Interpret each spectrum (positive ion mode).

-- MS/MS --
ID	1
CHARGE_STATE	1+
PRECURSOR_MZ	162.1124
162.1124 100 = C7H16NO3+ precursor,
103.0390 18 = C4H7O3+ loss of C3H9N,
60.0810 10 = C3H10N+,
102.0914 4 = C5H12NO+ loss of C2H4O2,
85.0284 3 = C4H5O2+ loss of C3H11NO
Call: Ion formula C7H16NO3+; adduct and structure open. Elutes at 38 s. CE 32.

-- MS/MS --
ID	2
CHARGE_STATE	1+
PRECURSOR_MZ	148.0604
84.0444 100 = C4H6NO+ loss of CH2O2 + H2O,
102.0550 40 = C4H8NO2+ loss of CH2O2,
130.0499 39 = C5H8NO3+ loss of H2O,
148.0603 8 = C5H10NO4+ precursor,
131.0536 5,
85.0480 5
Call: Level 2: glutamic acid | C5H9NO4 | [M+H]+ | NC(CCC(=O)O)C(=O)O Isomers are not excluded. Elutes at 38 s. CE 32.

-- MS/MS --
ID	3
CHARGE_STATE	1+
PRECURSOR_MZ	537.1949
280.0918 100 = C8H20NNaO6P+,
221.0185 57,
104.1070 44 = C5H14NO+,
86.0962 6 = C5H12N+
Call: Ion formula C16H40N2NaO12P2+; adduct and structure open. Likely class: Glycerophospholipids. Elutes at 38 s. CE 32.

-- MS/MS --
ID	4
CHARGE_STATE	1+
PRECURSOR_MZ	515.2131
258.1103 100 = C8H21NO6P+,
104.1071 91 = C5H14NO+,
184.0735 7 = C5H15NO4P+,
125.0004 6 = C2H6O4P+,
86.0964 3,
258.1736 3,
322.3025 3,
106.9733 2
Call: Ion formula C16H41N2O12P2+; adduct and structure open. Elutes at 39 s. CE 32.

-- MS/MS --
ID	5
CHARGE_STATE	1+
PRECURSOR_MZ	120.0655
74.0601 100 = C3H8NO+ loss of CH2O2,
56.0498 43 = C3H6N+ loss of CH2O2 + H2O,
102.0550 27 = C4H8NO2+ loss of H2O,
61.0399 24,
120.0654 9 = C4H10NO3+ precursor,
84.0439 9 = C4H6NO+ loss of 2 H2O,
60.9476 3,
97.0518 3
Call: Likely formula C4H9NO3 ([M+H]+, ion C4H10NO3+). Elutes at 39 s. CE 32.
Chance of each structure for C4H9NO3 [M+H]+: threonine, CC(O)C(N)C(=O)O, p=0.16; other, p=0.84

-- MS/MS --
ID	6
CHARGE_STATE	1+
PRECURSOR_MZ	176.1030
159.0765 100 = C6H11N2O3+ loss of NH3,
113.0710 48 = C5H9N2O+ loss of CH5NO2,
70.0653 26 = C4H8N+,
115.0864 14 = C5H11N2O+ loss of CH3NO2,
116.0706 8 = C5H10NO2+ (*CCCC(N)C(=O)O),
114.0545 7 = C5H8NO2+ loss of CH6N2O,
176.1043 3 = C6H14N3O3+ precursor,
130.0976 2 = C5H12N3O+ loss of CH2O2,
159.0450 2
Call: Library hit: Citrulline; C6H13N3O3; [M+H]+; N=C(O)NCCCC(N)C(=O)O. Elutes at 40 s. CE 32.

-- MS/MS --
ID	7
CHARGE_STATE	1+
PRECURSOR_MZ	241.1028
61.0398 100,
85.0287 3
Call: Ion formula C7H17N2O7+; adduct and structure open. Another ion of the same compound would help confirm this. Elutes at 40 s. CE 32.

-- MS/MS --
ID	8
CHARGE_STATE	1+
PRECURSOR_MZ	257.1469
140.0682 100 = C5H11NNaO2+,
104.1070 49 = C5H14NO+,
257.1465 12 = C10H22N2NaO4+ precursor,
124.9999 6,
184.0733 5,
86.0962 3,
96.0788 2
Call: Ion formula C10H22N2NaO4+; adduct and structure open. Elutes at 40 s. CE 32.

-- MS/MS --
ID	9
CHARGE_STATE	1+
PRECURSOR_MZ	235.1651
118.0863 100 = C5H12NO2+,
106.0500 3,
235.1668 2 = C10H23N2O4+ precursor
Call: Ion formula C10H23N2O4+; adduct and structure open. Elutes at 40 s. CE 32.

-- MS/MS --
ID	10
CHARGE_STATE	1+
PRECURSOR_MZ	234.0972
216.0868 100 = C9H14NO5+ loss of H2O,
234.0980 77 = C9H16NO6+ precursor,
188.0915 47 = C8H14NO4+ loss of CH2O2,
102.0551 38 = C4H8NO2+,
90.0550 30 = C3H8NO2+,
185.9608 27,
97.0283 25 = C5H5O2+,
173.9611 25,
143.0575 19,
170.0818 18 = C8H12NO3+ loss of CH2O2 + H2O
Call: Ion formula C9H16NO6+; adduct and structure open. Elutes at 40 s. CE 32.

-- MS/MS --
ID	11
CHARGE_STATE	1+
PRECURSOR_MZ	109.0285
109.0285 100 = C6H5O2+ precursor,
81.0335 93 = C5H5O+ loss of CO,
53.0389 19 = C4H5+ loss of C2O2,
55.0181 12 = C3H3O+ loss of C3H2O,
90.9036 6,
67.0543 5,
81.0692 3
Call: Ion formula C6H5O2+; adduct and structure open. Elutes at 40 s. CE 32.

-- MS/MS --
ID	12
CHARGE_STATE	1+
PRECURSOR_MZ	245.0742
245.0743 100 = C7H14N2NaO6+ precursor,
143.0321 2 = C4H8NaO4+,
125.0321 1 = C3H6N2NaO2+
Call: Ion formula C7H14N2NaO6+; adduct and structure open. Elutes at 41 s. CE 32.

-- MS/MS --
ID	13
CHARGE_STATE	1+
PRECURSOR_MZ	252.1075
90.0550 100 = C3H8NO2+,
216.0865 94 = C9H14NO5+ loss of 2 H2O,
132.0656 92 = C5H10NO3+,
86.0601 65 = C4H8NO+,
234.0972 56 = C9H16NO6+ loss of H2O,
188.0919 38 = C8H14NO4+ loss of CH2O2 + H2O,
85.0284 29 = C4H5O2+,
97.0285 25 = C5H5O2+,
170.0811 24 = C8H12NO3+ loss of CH6O4,
102.0551 23 = C4H8NO2+
Call: Likely formula C9H17NO7 ([M+H]+, ion C9H18NO7+). Elutes at 41 s. CE 32.
Chance of each structure for C9H17NO7 [M+H]+: CC(NC(C=O)C(O)C(O)C(O)CO)C(=O)O, p=0.10; N-(1-deoxy-fructopyranos-1-yl)-alanine betaine, CC(NCC1(O)OCC(O)C(O)C1O)C(=O)O, p=0.06; N-(1-Deoxy-1-fructosyl)alanine, CC(NCC1(O)OC(CO)C(O)C1O)C(=O)O, p=0.05; other, p=0.79

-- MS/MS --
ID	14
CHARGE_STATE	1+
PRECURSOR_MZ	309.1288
130.0499 100 = C5H8NO3+,
147.0764 70 = C5H11N2O3+,
273.1075 66 = C11H17N2O6+ loss of 2 H2O,
225.0868 49 = C10H13N2O4+ loss of CH8O4,
208.0604 42 = C10H10NO4+,
291.1180 32 = C11H19N2O7+ loss of H2O,
97.0283 22 = C5H5O2+,
126.0551 20 = C6H8NO2+,
84.0444 19 = C4H6NO+,
309.1300 16 = C11H21N2O8+ precursor
Call: Likely formula C11H20N2O8 ([M+H]+, ion C11H21N2O8+). Elutes at 41 s. CE 32.
Chance of each structure for C11H20N2O8 [M+H]+: NC(=O)CCC(NCC(=O)C(O)C(O)C(O)CO)C(=O)O, p=0.45; NC(=O)CCC(NC(C=O)C(O)C(O)C(O)CO)C(=O)O (in silico), p=0.03; other, p=0.52

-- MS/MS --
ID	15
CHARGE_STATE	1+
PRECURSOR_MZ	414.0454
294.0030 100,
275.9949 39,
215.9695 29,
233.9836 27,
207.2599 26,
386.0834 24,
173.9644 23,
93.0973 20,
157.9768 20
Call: Unknown. Elutes at 41 s. CE 32.

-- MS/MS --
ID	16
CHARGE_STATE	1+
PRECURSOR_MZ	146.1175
146.1176 100 = C7H16NO2+ precursor,
87.0441 75 = C4H7O2+ loss of C3H9N,
60.0810 26 = C3H10N+ loss of C4H6O2,
52.9956 2
Call: Ion formula C7H16NO2+; adduct and structure open. Elutes at 42 s. CE 32.

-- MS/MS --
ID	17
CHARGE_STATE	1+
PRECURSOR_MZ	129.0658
83.0603 100 = C4H7N2+ loss of CH2O2,
129.0658 49 = C5H9N2O2+ precursor,
84.0440 3
Call: Ion formula C5H9N2O2+; adduct and structure open. Likely class: Carboxylic acids and derivatives. Elutes at 42 s. CE 32.
Chance of each structure: Glutamine, NC(=O)CCC(N)C(=O)O as [M+H-H2O]+, p=0.30; 2-Amino-4-cyanobutanoic acid, N#CCCC(N)C(=O)O as [M+H]+, p=0.17; 5-amino-3,4-dihydro-2H-pyrrole-2-carboxylic acid, NC1=NC(C(=O)O)CC1 as [M+H]+, p=0.06; other, p=0.47

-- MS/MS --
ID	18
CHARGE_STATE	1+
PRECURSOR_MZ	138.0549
138.0549 100 = C7H8NO2+ precursor,
94.0652 3 = C6H8N+ loss of CO2,
92.0494 2 = C6H6N+ loss of CH2O2,
110.0599 1 = C6H8NO+ loss of CO
Call: Ion formula C7H8NO2+; adduct and structure open. Likely class: Pyridines and derivatives. Elutes at 42 s. CE 32.

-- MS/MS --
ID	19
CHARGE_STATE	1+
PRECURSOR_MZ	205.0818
130.0500 100 = C5H8NO3+ loss of C2H5NO2,
84.0444 66 = C4H6NO+,
142.0500 60 = C6H8NO3+ loss of CH5NO2,
76.0393 47 = C2H6NO2+,
188.0552 46 = C7H10NO5+ loss of NH3,
144.0658 14,
187.0725 8,
131.9506 5,
96.0446 5 = C5H6NO+,
159.0764 5 = C6H11N2O3+ loss of CH2O2
Call: [M+H]+ of Glutamylglycine (C7H12N2O5); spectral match. NC(CCC(=O)NCC(=O)O)C(=O)O. Elutes at 42 s. CE 32.

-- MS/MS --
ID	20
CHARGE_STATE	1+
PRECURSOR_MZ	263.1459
132.0768 100 = C4H10N3O2+,
90.0550 9 = C3H8NO2+,
82.9450 6,
132.0979 3,
164.9204 3
Call: Ion formula C8H19N6O4+; adduct and structure open. Likely class: Carboxylic acids and derivatives. Elutes at 42 s. CE 32.

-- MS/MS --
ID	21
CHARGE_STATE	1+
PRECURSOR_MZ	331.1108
211.0690 100 = C7H12N2NaO4+,
331.1102 68 = C11H20N2NaO8+ precursor,
287.1210 50 = C10H20N2NaO6+ loss of CO2,
149.0687 28 = C6H10N2NaO+,
269.1114 15 = C10H18N2NaO5+ loss of CH2O3,
193.0584 13 = C7H10N2NaO3+,
203.0520 11,
194.0436 10,
204.0844 9 = C6H15NNaO5+,
124.0372 9 = C4H7NNaO2+
Call: Likely formula C11H20N2O8 ([M+Na]+, ion C11H20N2NaO8+). Likely class: Carboxylic acids and derivatives. Elutes at 43 s. CE 32.
Chance of each structure for C11H20N2O8 [M+Na]+: NC(=O)CCC(NC(C=O)C(O)C(O)C(O)CO)C(=O)O (in silico), p=0.18; other, p=0.82

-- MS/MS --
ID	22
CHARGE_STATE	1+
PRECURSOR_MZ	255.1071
85.0283 100 = C4H5O2+,
93.0545 97 = C3H9O3+,
123.0559 73,
138.0551 46,
80.9480 39,
127.0395 38 = C6H7O3+,
75.0442 32 = C3H7O2+,
145.0497 30 = C6H9O4+,
57.0340 28 = C3H5O+,
126.0228 27
Call: Likely formula C9H18O8 ([M+H]+, ion C9H19O8+). Elutes at 43 s. CE 32.
Chance of each structure for C9H18O8 [M+H]+: OCC(O)COC1OC(CO)C(O)C(O)C1O, p=0.47; 2-(alpha-galactosyl)glycerol, OCC(CO)OC1OC(CO)C(O)C(O)C1O, p=0.23; 6-(2,3-dihydroxypropoxymethyl)oxane-2,3,4,5-tetrol, OCC(O)COCC1OC(O)C(O)C(O)C1O, p=0.04; other, p=0.26

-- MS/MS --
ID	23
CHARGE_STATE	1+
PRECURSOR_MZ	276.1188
130.0500 100 = C5H8NO3+,
147.0765 77 = C5H11N2O3+,
84.0444 35 = C4H6NO+,
276.1185 20 = C10H18N3O6+ precursor,
101.0710 9 = C4H9N2O+,
168.0655 4 = C8H10NO3+,
213.0867 4 = C9H13N2O4+ loss of CH5NO2,
102.0551 4 = C4H8NO2+,
259.0913 3,
196.0604 3 = C9H10NO4+ loss of CH8N2O2
Call: [M+H]+ of gamma-Glutamylglutamine (C10H17N3O6); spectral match. NC(=O)CCC(NC(=O)CCC(N)C(=O)O)C(=O)O Alternative with the same formula: Glu-Gln (NC(=O)CCC(NC(=O)C(N)CCC(=O)O)C(=O)O). Elutes at 43 s. CE 32.

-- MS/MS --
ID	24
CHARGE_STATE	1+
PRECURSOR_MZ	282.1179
120.0656 100 = C4H10NO3+,
162.0762 32 = C6H12NO4+,
144.0651 23 = C6H10NO3+,
102.0551 20 = C4H8NO2+,
282.1192 20 = C10H20NO8+ precursor,
246.0990 17,
74.0601 17 = C3H8NO+,
116.0705 14 = C5H10NO2+,
98.0600 14 = C5H8NO+,
85.0285 12 = C4H5O2+
Call: Likely formula C10H19NO8 ([M+H]+, ion C10H20NO8+). Elutes at 44 s. CE 32.
Chance of each structure for C10H19NO8 [M+H]+: CC(O)C(NC1OC(CO)C(O)C(O)C1O)C(=O)O, p=0.40; CC(O)C(NC1(CO)OC(CO)C(O)C1O)C(=O)O, p=0.04; O-(alpha-mannosyl)-threonine, CC(OC1OC(CO)C(O)C(O)C1O)C(N)C(=O)O, p=0.04; other, p=0.52

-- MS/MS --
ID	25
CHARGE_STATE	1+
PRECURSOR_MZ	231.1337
116.0706 100 = C5H10NO2+,
70.0652 16 = C4H8N+
Call: Ion formula C10H19N2O4+; adduct and structure open. Elutes at 45 s. CE 32.

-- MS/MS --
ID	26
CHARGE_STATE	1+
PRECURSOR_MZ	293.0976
160.0605 100 = C6H10NO4+ (*CCN(CC(=O)O)CC(=O)O),
132.0656 52 = C5H10NO3+,
293.0974 14 = C10H17N2O8+ precursor,
114.0551 6 = C5H8NO2+,
86.0602 5 = C4H8NO+,
88.0394 4 = C3H6NO2+,
247.0919 3 = C9H15N2O6+ loss of CH2O2,
102.0545 2 = C4H8NO2+
Call: EDTA, C10H16N2O8, [M+H]+, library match (level 2). SMILES O=C(O)CN(CCN(CC(=O)O)CC(=O)O)CC(=O)O Stereochemistry is not determined. Elutes at 46 s. CE 32.

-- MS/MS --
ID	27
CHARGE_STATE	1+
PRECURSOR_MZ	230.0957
127.0326 100 = C5H7N2S+,
186.1060 69 = C8H16N3S+ loss of CO2,
230.0960 24 = C9H16N3O2S+ precursor,
70.0652 20 = C4H8N+,
60.0810 19 = C3H10N+,
71.0688 12,
132.0655 6,
133.0694 6,
127.0105 3,
69.0576 2
Call: Ion formula C9H16N3O2S+; adduct and structure open. Elutes at 46 s. CE 32.

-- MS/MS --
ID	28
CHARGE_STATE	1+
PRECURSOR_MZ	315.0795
315.0796 100 = C10H16N2NaO8+ precursor,
182.0420 6 = C6H9NNaO4+,
257.0752 3 = C8H14N2NaO6+ loss of C2H2O2,
289.0247 1,
154.0111 1 = C4H5NNaO4+
Call: Best structure, with high confidence: EDTA, O=C(O)CN(CCN(CC(=O)O)CC(=O)O)CC(=O)O (C10H16N2O8, [M+Na]+). Elutes at 46 s. CE 32.
Chance of each structure for C10H16N2O8 [M+Na]+: EDTA, O=C(O)CN(CCN(CC(=O)O)CC(=O)O)CC(=O)O, p=0.96; other, p=0.04

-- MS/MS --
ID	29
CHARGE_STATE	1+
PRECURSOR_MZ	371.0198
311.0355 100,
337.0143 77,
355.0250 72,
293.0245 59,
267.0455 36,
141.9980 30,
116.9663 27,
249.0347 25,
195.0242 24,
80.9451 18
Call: No confident match or formula. Elutes at 47 s. CE 32.

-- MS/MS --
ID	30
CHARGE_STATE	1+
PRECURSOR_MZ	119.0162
73.0284 100 = C3H5O2+ loss of CH2S,
77.0057 83 = C2H5OS+ loss of C2H2O,
119.0161 67 = C4H7O2S+ precursor,
74.9901 44 = C2H3OS+ loss of C2H4O,
56.9424 44,
74.9530 41,
100.9321 28,
72.9371 24,
101.1157 11,
90.9481 8
Call: Ion formula C4H7O2S+; adduct and structure open. Another ion of the same compound would help confirm this. Elutes at 47 s. CE 32.

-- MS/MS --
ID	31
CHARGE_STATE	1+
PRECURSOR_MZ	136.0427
119.0162 100 = C4H7O2S+ loss of NH3,
74.9528 18,
73.0283 16 = C3H5O2+ loss of CH5NS,
118.9430 16,
55.9348 10,
107.9646 10,
94.0866 9
Call: Ion formula C4H10NO2S+; adduct and structure open. Elutes at 47 s. CE 32.

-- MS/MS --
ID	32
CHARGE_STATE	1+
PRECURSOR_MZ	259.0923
127.0504 100 = C5H7N2O2+,
202.9128 14,
81.0449 9 = C4H5N2+,
164.8987 5,
127.0289 5,
105.1107 5,
179.0460 4,
230.9065 3,
218.8683 3,
104.1071 3
Call: Likely formula C10H14N2O6 ([M+H]+, ion C10H15N2O6+). Elutes at 48 s. CE 32.
Chance of each structure for C10H14N2O6 [M+H]+: Imidazoleacetic acid riboside, O=C(O)Cc1cn(C2OC(CO)C(O)C2O)cn1, p=0.35; O=C(O)Cc1cncn1C1OC(CO)C(O)C1O, p=0.05; other, p=0.60

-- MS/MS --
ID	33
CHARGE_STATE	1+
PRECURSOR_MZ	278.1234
260.1132 100 = C11H18NO6+ loss of H2O,
242.1014 51,
116.0707 36 = C5H10NO2+,
158.0812 27 = C7H12NO3+,
278.1226 24 = C11H20NO7+ precursor,
232.1183 20 = C10H18NO5+ loss of CH2O2,
128.0709 20 = C6H10NO2+,
70.0653 15 = C4H8N+,
261.8886 13,
214.1057 12
Call: Likely formula C11H19NO7 ([M+H]+, ion C11H20NO7+). Elutes at 49 s. CE 32.
Chance of each structure for C11H19NO7 [M+H]+: N-(1-Deoxy-1-fructosyl)proline, O=C(O)C1CCCN1CC1(O)OC(CO)C(O)C1O, p=0.27; O=C(O)C1CCCN1CC1(O)OCC(O)C(O)C1O, p=0.16; O=C(OCC1OC(O)C(O)C(O)C1O)C1CCCN1, p=0.04; O=CC(O)C(O)C(O)C(O)CN1CCCC1C(=O)O (in silico), p=0.04; other, p=0.49

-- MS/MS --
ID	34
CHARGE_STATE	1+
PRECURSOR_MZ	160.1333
160.1332 100 = C8H18NO2+ precursor,
101.0598 27 = C5H9O2+ loss of C3H9N,
60.0810 12 = C3H10N+,
55.0544 4 = C4H7+,
83.0494 3 = C5H7O+ loss of C3H11NO,
84.9593 1,
132.0660 1,
59.0493 1
Call: Ion formula C8H18NO2+; adduct and structure open. Elutes at 52 s. CE 32.

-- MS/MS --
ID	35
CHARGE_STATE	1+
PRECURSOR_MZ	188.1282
188.1282 100 = C9H18NO3+ precursor,
58.0654 8 = C3H8N+,
114.0915 4 = C6H12NO+ loss of C3H6O2,
170.1162 3,
173.9937 2,
90.9474 1,
116.9638 1,
171.1486 1,
118.9422 1,
145.9993 1
Call: Ion formula C9H18NO3+; adduct and structure open. Elutes at 52 s. CE 32.

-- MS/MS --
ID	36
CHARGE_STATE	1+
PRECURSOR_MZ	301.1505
301.1511 100 = C12H21N4O5+ precursor,
70.0652 32 = C4H8N+,
186.0872 26 = C7H12N3O3+,
116.0707 23 = C5H10NO2+,
283.0496 22,
285.0276 12,
150.0658 11 = C7H8N3O+,
238.1192 10 = C11H16N3O3+ loss of CH5NO2,
112.0998 8,
178.0984 5 = C9H12N3O+
Call: Likely formula C12H20N4O5 ([M+H]+, ion C12H21N4O5+). Likely class: Carboxylic acids and derivatives. Elutes at 52 s. CE 32.

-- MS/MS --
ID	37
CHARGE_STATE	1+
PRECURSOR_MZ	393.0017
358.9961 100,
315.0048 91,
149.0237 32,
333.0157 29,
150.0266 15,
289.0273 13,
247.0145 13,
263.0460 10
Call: Unknown. Elutes at 52 s. CE 32.

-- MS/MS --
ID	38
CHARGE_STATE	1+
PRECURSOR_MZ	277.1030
148.0606 100 = C5H10NO4+ (*NC(CCC(=O)O)C(=O)O),
130.0501 69 = C5H8NO3+ (*C(=O)CCC(N)C(=O)O),
84.0444 59 = C4H6NO+,
102.0551 28 = C4H8NO2+ (*CCC(N)C(=O)O),
214.0699 10,
168.0643 10,
218.8674 9,
261.8871 8,
114.0667 8,
260.0724 6
Call: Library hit: .gamma.-Glutamyl-L-glutamic Acid; C10H16N2O7; [M+H]+; NC(CCC(=O)NC(CCC(=O)O)C(=O)O)C(=O)O. Elutes at 52 s. CE 32.

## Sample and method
Organism or sample type: Homo sapiens
Mass spectrometer: Thermo Q Exactive HF-X Orbitrap
Sample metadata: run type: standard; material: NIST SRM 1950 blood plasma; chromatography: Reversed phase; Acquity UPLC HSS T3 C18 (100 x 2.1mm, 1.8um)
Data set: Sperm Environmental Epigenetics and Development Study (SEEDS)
